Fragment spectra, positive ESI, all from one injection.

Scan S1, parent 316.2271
62.061 999 C2H8NO+
131.086 106 C10H11+
143.086 120 C11H11+
145.101 112 C11H13+
157.102 120 C12H13+
159.117 132 C12H15+
171.117 216 C13H15+
173.133 137 C13H17+
185.133 104 C14H17+
213.164 858 C16H21+
227.179 190 C17H23+
237.164 192
255.174 492
316.227 402 C20H30NO2+ precursor
Call: Composition C20H30NO2+; not identified further. Confidence 0.99. Retention time: 13.1 min.

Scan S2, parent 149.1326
79.055 57 C6H7+
91.055 42 C7H7+
93.070 200 C7H9+
105.070 55 C8H9+
107.086 256 C8H11+
107.951 48
121.029 156
121.040 50
121.065 193
121.102 290 C9H13+
130.967 79
133.102 177 C10H13+
134.109 94 C10H14+•
149.133 999 C11H17+ precursor
Call: Composition C11H17+; not identified further. Confidence 1.00. Retention time: 13.1 min.

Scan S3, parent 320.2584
62.061 999 C2H8NO+
67.055 134 C5H7+
81.070 194 C6H9+
95.086 149 C7H11+
107.086 104 C8H11+
109.102 95 C8H13+
121.102 107 C9H13+
123.117 93 C9H15+
133.102 93 C10H13+
135.117 97 C10H15+
182.118 85 C10H16NO2+
217.195 288 C16H25+
259.205 120
320.260 176 C20H34NO2+ precursor
Call: [M+H]+ of NAE 18:4, C20H33NO2 (rule-based lipid annotation). The chain is known only by its carbons and double bonds. Retention time: 13.1 min.

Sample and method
Source: Caenorhabditis elegans
Mass spectrometer: Q Exactive HF
Genotype: glo-1 null mutant
Material: spent medium (exo-metabolome)
Method: MS2 acquisition: top5
Study: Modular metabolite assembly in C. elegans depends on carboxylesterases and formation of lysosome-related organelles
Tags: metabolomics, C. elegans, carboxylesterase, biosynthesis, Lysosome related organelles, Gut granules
